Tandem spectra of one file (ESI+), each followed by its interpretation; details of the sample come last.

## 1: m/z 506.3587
1) 124.9998 / 2.23 = C2H6O4P+
2) 163.0155 / 4.13 = C5H8O4P+
3) 181.0260 / 2.07 = C5H10O5P+
4) 184.0734 / 1.14 = C5H15NO4P+
5) 311.2949 / 0.56
6) 447.2871 / 15.49 = C23H44O6P+ loss of C3H9N
7) 448.2907 / 3.53
8) 506.3600 / 100.00 = precursor
Interpretation: Lipid LPC O-18:2 (C26H52NO6P, [M+H]+), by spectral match. Double-bond position and branching are not determined. It comes off at 9.2 min.

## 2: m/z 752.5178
1) 146.9816 / 92.53 = C2H5NaO4P+
2) 184.0730 / 5.23
3) 413.2058 / 2.01
4) 465.2368 / 6.65 = C23H39NaO6P+
5) 547.4713 / 50.93 = C35H63O4+
6) 569.4528 / 100.00
7) 693.4453 / 30.03 = C37H67NaO8P+ loss of C3H9N
8) 752.5183 / 11.24 = precursor
Interpretation: C40H76NNaO8P+; most likely C40H76NO8P as [M+Na]+. No structure assigned. It comes off at 16.9 min.

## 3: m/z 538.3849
1) 104.1066 / 41.06 = C5H14NO+
2) 184.0730 / 100.00 = C5H15NO4P+
3) 258.1097 / 2.67
4) 355.3202 / 3.61
5) 520.3751 / 10.89 = C27H55NO6P+ loss of H2O
6) 538.3849 / 19.25 = precursor
Interpretation: lysophosphatidylcholine; LPC 19:0; C27H56NO7P; [M+H]+. It comes off at 10.1 min.

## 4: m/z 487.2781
1) 146.9816 / 22.17 = C2H5NaO4P+
2) 341.3045 / 16.77 = C21H41O3+
3) 363.2874 / 0.55
4) 443.2523 / 2.97 = C21H41NaO6P+ loss of C2H4O
5) 487.2783 / 100.00 = precursor
Interpretation: C23H45NaO7P+; most likely C23H45O7P as [M+Na]+. No structure assigned. It comes off at 9.2 min.
Structure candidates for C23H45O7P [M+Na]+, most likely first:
- CCCCCCCCCCCCCCCCCC(=O)OCC(O)COP1(=O)OCCO1 (in silico): 19%
- none of these: 81%

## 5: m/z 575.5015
1) 93.0694 / 7.23 = C7H9+
2) 95.0851 / 39.45 = C7H11+
3) 97.1007 / 8.60 = C7H13+
4) 107.0851 / 6.60 = C8H11+
5) 109.1008 / 29.98 = C8H13+
6) 121.1010 / 8.00 = C9H13+
7) 123.1165 / 20.39 = C9H15+
8) 133.1009 / 6.35 = C10H13+
9) 135.1166 / 7.46 = C10H15+
10) 137.1322 / 11.10 = C10H17+
11) 161.1321 / 6.32 = C12H17+
12) 239.2365 / 11.10 = C16H31O+
13) 263.2364 / 15.78 = C18H31O+
14) 575.5020 / 100.00 = precursor
Interpretation: The ion is C37H67O4+. It comes off at 15.3 min.

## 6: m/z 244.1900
1) 93.0694 / 4.30 = C7H9+
2) 95.0851 / 9.57 = C7H11+
3) 97.0643 / 3.97
4) 97.1007 / 24.44 = C7H13+
5) 107.0852 / 10.96 = C8H11+
6) 111.0801 / 7.37 = C7H11O+
7) 111.1164 / 6.17 = C8H15+
8) 121.1009 / 14.75 = C9H13+
9) 125.0958 / 5.67 = C8H13O+
10) 163.1479 / 100.00 = C12H19+ loss of CH7NO3
11) 181.1583 / 97.36 = C12H21O+ loss of CH5NO2
12) 198.1848 / 13.53 = C12H24NO+ loss of CH2O2
13) 227.1639 / 33.59 = C13H23O3+ loss of NH3
14) 244.1904 / 8.96 = precursor
Interpretation: The ion is C13H26NO3+. It comes off at 10.4 min.

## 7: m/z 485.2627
1) 146.9816 / 21.57 = C2H5NaO4P+
2) 176.9921 / 0.55
3) 339.2885 / 14.60 = C21H39O3+
4) 361.2712 / 0.80
5) 441.2370 / 3.41
6) 485.2632 / 100.00 = precursor
Interpretation: C23H43NaO7P+; most likely C23H43O7P as [M+Na]+. No structure assigned. It comes off at 7.9 min.
Structure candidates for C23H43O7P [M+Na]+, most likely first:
- CCCCCCCCC=CCCCCCCCC(=O)OCC(O)COP1(=O)OCCO1 (in silico): 17%
- C=COP(=O)(O)OCC(O)COC(=O)CCCCCCCC=CCCCCCCCC (in silico): 3%
- none of these: 80%

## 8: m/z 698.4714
1) 120.9659 / 49.00
2) 145.9975 / 4.54 = C2H6NNaO3P+
3) 164.0082 / 95.70 = C2H8NNaO4P+
4) 209.1898 / 3.11
5) 253.2526 / 2.58
6) 385.1744 / 9.63 = C17H31NaO6P+
7) 429.2371 / 3.90
8) 447.2472 / 3.45
9) 535.4712 / 100.00 = C34H63O4+
10) 557.4528 / 94.38 = C34H62NaO4+
11) 575.4640 / 3.80
12) 655.4304 / 23.32 = C34H65NaO8P+ loss of C2H5N
13) 698.4734 / 6.13 = precursor
Interpretation: C36H70NNaO8P+; most likely C36H70NO8P as [M+Na]+. No structure assigned. It comes off at 18.1 min.

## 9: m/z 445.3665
1) 95.0851 / 18.13 = C7H11+
2) 97.1007 / 17.69 = C7H13+
3) 109.1009 / 15.60 = C8H13+
4) 111.1165 / 15.93 = C8H15+
5) 139.0752 / 90.92 = C8H11O2+
6) 149.1323 / 18.38 = C11H17+
7) 163.1479 / 21.86 = C12H19+
8) 165.0543 / 30.66 = C9H9O3+
9) 165.0906 / 17.80 = C10H13O2+
10) 193.0855 / 24.18 = C11H13O3+
11) 289.2884 / 22.14 = C21H37+
12) 307.2988 / 37.70 = C21H39O+
13) 427.3559 / 16.10 = C29H47O2+ loss of H2O
14) 445.3667 / 100.00 = precursor
Interpretation: The ion is C29H49O3+. It comes off at 14.5 min.

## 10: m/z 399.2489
1) 98.9838 / 5.03 = H4O4P+
2) 101.0957 / 11.58 = C6H13O+
3) 123.0413 / 3.42
4) 124.9994 / 3.79 = C2H6O4P+
5) 143.0101 / 15.32 = C2H8O5P+
6) 181.0832 / 2.55
7) 183.0626 / 2.08
8) 199.0726 / 100.00 = C6H16O5P+
9) 243.0985 / 4.00 = C8H20O6P+
10) 267.1199 / 4.59
11) 296.2947 / 2.71
12) 299.1612 / 30.47 = C12H28O6P+
13) 381.3148 / 3.93
Interpretation: C18H39O7P, [M+H]+: Tri(butoxyethyl)phosphate or an isomer (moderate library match). O(CCCC)CCOP(=O)(OCCOCCCC)OCCOCCCC. It comes off at 8.5 min.

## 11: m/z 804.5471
1) 146.9816 / 47.29 = C2H5NaO4P+
2) 184.0730 / 3.63
3) 313.2733 / 8.65 = C19H37O3+
4) 489.2364 / 5.09 = C25H39NaO6P+
5) 599.5028 / 15.70 = C39H67O4+
6) 621.4842 / 100.00
7) 745.4769 / 13.38 = C41H71NaO8P+ loss of C3H9N
8) 804.5500 / 3.02 = precursor
Interpretation: C44H80NNaO8P+; most likely C44H80NO8P as [M+Na]+. No structure assigned. Likely class: Glycerophospholipids. It comes off at 18.7 min.

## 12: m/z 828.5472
1) 146.9816 / 32.96 = C2H5NaO4P+
2) 441.2369 / 2.06
3) 513.2372 / 4.01 = C27H39NaO6P+
4) 623.5027 / 19.10 = C41H67O4+
5) 645.4839 / 100.00
6) 769.4772 / 15.59 = C43H71NaO8P+ loss of C3H9N
7) 828.5508 / 2.84 = precursor
Interpretation: C46H80NNaO8P+; most likely C46H80NO8P as [M+Na]+. No structure assigned. Likely class: Glycerophospholipids. It comes off at 18.3 min.

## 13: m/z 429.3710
1) 149.0959 / 5.99 = C10H13O+
2) 163.1116 / 18.16 = C11H15O+
3) 165.0907 / 100.00 = C10H13O2+
4) 175.1114 / 5.50 = C12H15O+
5) 177.0908 / 8.97 = C11H13O2+
6) 191.1064 / 10.50 = C12H15O2+
7) 205.1220 / 14.48 = C13H17O2+
8) 219.1376 / 11.62 = C14H19O2+
9) 233.1534 / 6.94 = C15H21O2+
10) 247.1690 / 4.10 = C16H23O2+
11) 289.2158 / 4.98 = C19H29O2+
12) 303.2312 / 4.77 = C20H31O2+
13) 401.3406 / 6.22 = C27H45O2+ loss of C2H4
14) 429.3722 / 55.08 = precursor
Interpretation: The ion is C29H49O2+. It comes off at 16.1 min.

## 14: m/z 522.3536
1) 104.1066 / 45.34 = C5H14NO+
2) 184.0729 / 100.00 = C5H15NO4P+
3) 258.1096 / 2.62
4) 339.2882 / 3.05
5) 504.3436 / 11.36 = C26H51NO6P+ loss of H2O
6) 522.3545 / 23.55 = precursor
Interpretation: lysophosphatidylcholine; LPC 18:1; C26H52NO7P; [M+H]+. It comes off at 8.1 min.

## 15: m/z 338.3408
1) 95.0852 / 9.36
2) 97.1008 / 14.97 = C7H13+
3) 109.1009 / 8.83 = C8H13+
4) 111.1165 / 10.93 = C8H15+
5) 114.0911 / 11.61 = C6H12NO+
6) 121.1010 / 7.20 = C9H13+
7) 128.1068 / 9.59 = C7H14NO+
8) 135.1167 / 12.45 = C10H15+
9) 142.1225 / 8.07 = C8H16NO+
10) 149.1323 / 10.38 = C11H17+
11) 163.1480 / 7.72 = C12H19+
12) 303.3042 / 34.25 = C22H39+ loss of H2O + NH3
13) 321.3146 / 35.96 = C22H41O+ loss of NH3
14) 338.3414 / 100.00 = precursor
Interpretation: Lipid FA 22:1 amide (C22H43NO, [M+H]+), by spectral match. It comes off at 14.0 min.

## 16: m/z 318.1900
1) 95.0852 / 7.17 = C7H11+
2) 97.0644 / 43.38 = C6H9O+
3) 99.0437 / 100.00 = C5H7O2+
4) 101.0595 / 8.76 = C5H9O2+
5) 109.0645 / 5.55 = C7H9O+
6) 111.0437 / 4.41 = C6H7O2+
7) 113.0595 / 11.43 = C6H9O2+
8) 115.0751 / 34.67 = C6H11O2+
9) 123.0801 / 9.80 = C8H11O+
10) 127.0748 / 4.29 = C7H11O2+
11) 141.0908 / 7.09 = C8H13O2+
12) 145.0493 / 6.02 = C6H9O4+
13) 157.0856 / 39.38 = C8H13O3+
14) 169.0859 / 4.70 = C9H13O3+
Interpretation: The ion is C15H28NO6+. It comes off at 9.0 min.

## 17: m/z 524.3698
1) 104.1067 / 40.48 = C5H14NO+
2) 184.0731 / 100.00 = C5H15NO4P+
3) 258.1098 / 2.58
4) 341.3047 / 2.95
5) 506.3598 / 10.82 = C26H53NO6P+ loss of H2O
6) 524.3698 / 24.39 = precursor
Interpretation: lysophosphatidylcholine; LPC 18:0; C26H54NO7P; [M+H]+. It comes off at 9.5 min.

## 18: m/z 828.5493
1) 146.9816 / 52.64 = C2H5NaO4P+
2) 184.0731 / 3.78
3) 337.2732 / 7.05 = C21H37O3+
4) 465.2370 / 2.48
5) 489.2366 / 3.64
6) 623.5026 / 15.14 = C41H67O4+
7) 624.5064 / 2.67
8) 645.4837 / 100.00
9) 646.4880 / 19.08
10) 769.4770 / 13.02 = C43H71NaO8P+ loss of C3H9N
11) 770.4805 / 2.48
12) 828.5508 / 3.22 = precursor
Interpretation: C46H80NNaO8P+; most likely C46H80NO8P as [M+Na]+. No structure assigned. Likely class: Glycerophospholipids. It comes off at 17.3 min.

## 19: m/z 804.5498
1) 146.9816 / 51.22 = C2H5NaO4P+
2) 184.0730 / 11.06
3) 465.2370 / 2.57
4) 599.5024 / 26.49 = C39H67O4+
5) 621.4840 / 100.00
6) 745.4766 / 39.50 = C41H71NaO8P+ loss of C3H9N
7) 804.5492 / 19.60 = precursor
Interpretation: C44H80NNaO8P+; most likely C44H80NO8P as [M+Na]+. No structure assigned. Likely class: Glycerophospholipids. It comes off at 17.8 min.

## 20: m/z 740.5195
1) 91.0538 / 9.08 = C7H7+
2) 95.0851 / 16.00 = C7H11+
3) 105.0695 / 9.08 = C8H9+
4) 109.1008 / 9.70 = C8H13+
5) 119.0852 / 13.01 = C9H11+
6) 133.1008 / 10.09 = C10H13+
7) 184.0730 / 15.12 = C5H15NO4P+
8) 203.1790 / 16.63 = C15H23+
9) 239.2368 / 9.98 = C16H31O+
10) 313.2733 / 100.00 = C19H37O3+
11) 330.2783 / 10.03 = C22H36NO+
12) 556.5057 / 25.10 = C37H66NO2+
13) 557.5092 / 14.47
14) 599.5028 / 93.85 = C39H67O4+
Interpretation: The ion is C41H75NO8P+. It comes off at 19.3 min.

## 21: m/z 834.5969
1) 184.0729 / 55.57 = C5H15NO4P+
2) 649.6051 / 2.67
3) 650.6376 / 16.26
4) 651.6641 / 9.65
5) 773.8175 / 11.16
6) 774.6847 / 100.00
7) 775.6526 / 92.58
Interpretation: phosphatidylcholine; PC 40:6; C48H84NO8P; [M+H]+. It comes off at 19.8 min.

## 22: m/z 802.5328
1) 146.9816 / 40.26 = C2H5NaO4P+
2) 184.0730 / 2.69
3) 313.2733 / 6.24 = C19H37O3+
4) 487.2216 / 3.94
5) 597.4869 / 14.81 = C39H65O4+
6) 619.4689 / 100.00
7) 743.4607 / 15.66 = C41H69NaO8P+ loss of C3H9N
8) 802.5355 / 3.88 = precursor
Interpretation: C44H78NNaO8P+; most likely C44H78NO8P as [M+Na]+. No structure assigned. It comes off at 17.5 min.

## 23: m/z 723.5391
1) 146.9817 / 16.00 = C2H5NaO4P+
2) 500.4818 / 3.14
3) 518.4927 / 2.53
4) 540.4745 / 100.00
5) 541.4771 / 16.56
6) 664.4669 / 32.13 = C36H68NNaO6P+ loss of C3H9N
7) 665.4700 / 5.76
8) 723.5413 / 2.38 = precursor
Interpretation: [M+Na]+ of SM 34:2;O2, C39H77N2O6P. It comes off at 16.3 min.

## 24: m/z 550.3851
1) 104.1067 / 46.68 = C5H14NO+
2) 184.0731 / 100.00 = C5H15NO4P+
3) 258.1098 / 2.77
4) 367.3203 / 3.06
5) 532.3752 / 11.83 = C28H55NO6P+ loss of H2O
6) 550.3862 / 23.72 = precursor
Interpretation: Lipid: LPC 20:1 (C28H56NO7P, [M+H]+). It comes off at 9.3 min.

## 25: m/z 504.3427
1) 95.0852 / 0.60
2) 124.9997 / 4.67 = C2H6O4P+
3) 163.0153 / 8.12 = C5H8O4P+
4) 166.0625 / 0.62
5) 181.0258 / 3.21 = C5H10O5P+
6) 184.0732 / 2.07 = C5H15NO4P+
7) 265.2522 / 1.12 = C18H33O+
8) 309.2784 / 0.89 = C20H37O2+
9) 445.2707 / 20.02 = C23H42O6P+ loss of C3H9N
10) 446.2747 / 2.95
11) 504.3439 / 100.00 = precursor
Interpretation: [M+H]+ of LPC O-18:3, C26H50NO6P. It comes off at 7.8 min.

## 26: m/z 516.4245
1) 95.0851 / 3.47
2) 109.1009 / 5.75 = C8H13+
3) 127.1115 / 25.17 = C8H15O+
4) 155.1428 / 11.40 = C10H19O+
5) 327.2523 / 56.20 = C19H35O4+
6) 355.2836 / 100.00 = C21H39O4+
Interpretation: C29H58NO6+; most likely C29H54O6 as [M+NH4]+. No structure assigned. Likely class: Glycerolipids. It comes off at 16.6 min.

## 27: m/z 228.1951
1) 95.0851 / 51.37 = C7H11+
2) 97.1008 / 18.73 = C7H13+
3) 109.1009 / 49.68 = C8H13+
4) 119.0853 / 12.41 = C9H11+
5) 123.1165 / 8.35 = C9H15+
6) 133.1010 / 17.66 = C10H13+ loss of C3H13NO2
7) 137.0959 / 11.66
8) 147.1166 / 11.14 = C11H15+ loss of C2H11NO2
9) 151.1480 / 16.00 = C11H19+ loss of C2H7NO2
10) 175.1479 / 100.00 = C13H19+ loss of 2 H2O + NH3
11) 193.1583 / 60.40 = C13H21O+ loss of H2O + NH3
12) 210.1849 / 62.84 = C13H24NO+ loss of H2O
13) 211.1690 / 28.93 = C13H23O2+ loss of NH3
14) 228.1954 / 61.43 = precursor
Interpretation: The ion is C13H26NO2+. It comes off at 9.8 min.

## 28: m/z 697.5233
1) 146.9815 / 15.11 = C2H5NaO4P+
2) 474.4656 / 3.10
3) 492.4762 / 2.76
4) 514.4578 / 100.00 = C32H61NNaO2+
5) 638.4504 / 36.04 = C34H66NNaO6P+ loss of C3H9N
6) 697.5250 / 2.21 = precursor
Interpretation: [M+Na]+ of SM 32:1;O2, C37H75N2O6P. It comes off at 16.1 min.

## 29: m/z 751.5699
1) 146.9816 / 11.94 = C2H5NaO4P+
2) 528.5128 / 2.72
3) 546.5236 / 2.39
4) 568.5056 / 100.00
5) 692.4974 / 38.94 = C38H72NNaO6P+ loss of C3H9N
6) 751.5719 / 3.54 = precursor
Interpretation: [M+Na]+ of SM 36:2;O2, C41H81N2O6P. It comes off at 18.7 min.

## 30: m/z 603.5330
1) 93.0695 / 7.20 = C7H9+
2) 95.0851 / 40.97 = C7H11+
3) 97.1008 / 13.13 = C7H13+
4) 107.0852 / 6.32 = C8H11+
5) 109.1009 / 29.10 = C8H13+
6) 111.1165 / 6.39 = C8H15+
7) 121.1010 / 9.92 = C9H13+
8) 123.1166 / 20.98 = C9H15+
9) 133.1009 / 7.14 = C10H13+
10) 135.1166 / 7.95 = C10H15+
11) 137.1323 / 10.78 = C10H17+
12) 263.2365 / 14.33 = C18H31O+
13) 267.2677 / 7.14 = C18H35O+
14) 603.5334 / 100.00 = precursor
Interpretation: C39H71O4+; most likely C39H72O5 as [M+H-H2O]+. No structure assigned. It comes off at 17.3 min.

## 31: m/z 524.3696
1) 104.1067 / 46.88 = C5H14NO+
2) 184.0730 / 100.00 = C5H15NO4P+
3) 258.1096 / 3.11
4) 341.3045 / 3.64
5) 506.3598 / 13.22 = C26H53NO6P+ loss of H2O
6) 524.3699 / 29.08 = precursor
Interpretation: Fragments are those of a lysophosphatidylcholine. Mass fits LPC 18:0, C26H54NO7P, as [M+H]+. It comes off at 9.1 min.

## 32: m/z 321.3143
1) 95.0852 / 8.61 = C7H11+
2) 97.1009 / 10.23 = C7H13+
3) 109.1010 / 8.44 = C8H13+
4) 111.0803 / 2.02 = C7H11O+
5) 111.1166 / 7.76 = C8H15+
6) 121.1011 / 4.17 = C9H13+
7) 123.1167 / 5.36 = C9H15+
8) 125.1324 / 2.68 = C9H17+
9) 135.1167 / 5.55 = C10H15+
10) 137.1324 / 3.12 = C10H17+
11) 149.1324 / 4.77 = C11H17+
12) 163.1481 / 2.76 = C12H19+
13) 303.3044 / 22.25 = C22H39+ loss of H2O
14) 321.3145 / 100.00 = precursor
Interpretation: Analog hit: Lactobacillic acid | CCCCCCC1CC1CCCCCCCCCC(=O)O | [M+H-H2O]+ | delta +42.0470 | +C3H6. That gives C22H41O+. It comes off at 14.0 min.

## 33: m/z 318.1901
1) 95.0850 / 8.45 = C7H11+
2) 97.0643 / 37.82 = C6H9O+
3) 99.0436 / 100.00 = C5H7O2+
4) 101.0593 / 16.11 = C5H9O2+
5) 111.0437 / 5.36 = C6H7O2+
6) 113.0593 / 12.72 = C6H9O2+
7) 115.0750 / 37.70 = C6H11O2+
8) 123.0798 / 8.14 = C8H11O+
9) 125.0598 / 5.60 = C7H9O2+
10) 141.0906 / 8.43 = C8H13O2+
11) 145.0491 / 7.23 = C6H9O4+
12) 157.0855 / 53.86 = C8H13O3+
13) 169.0857 / 7.32 = C9H13O3+
14) 318.1899 / 24.49 = precursor
Interpretation: The ion is C15H28NO6+. It comes off at 12.2 min.

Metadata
MS platform: LTQ Velos ETD
Study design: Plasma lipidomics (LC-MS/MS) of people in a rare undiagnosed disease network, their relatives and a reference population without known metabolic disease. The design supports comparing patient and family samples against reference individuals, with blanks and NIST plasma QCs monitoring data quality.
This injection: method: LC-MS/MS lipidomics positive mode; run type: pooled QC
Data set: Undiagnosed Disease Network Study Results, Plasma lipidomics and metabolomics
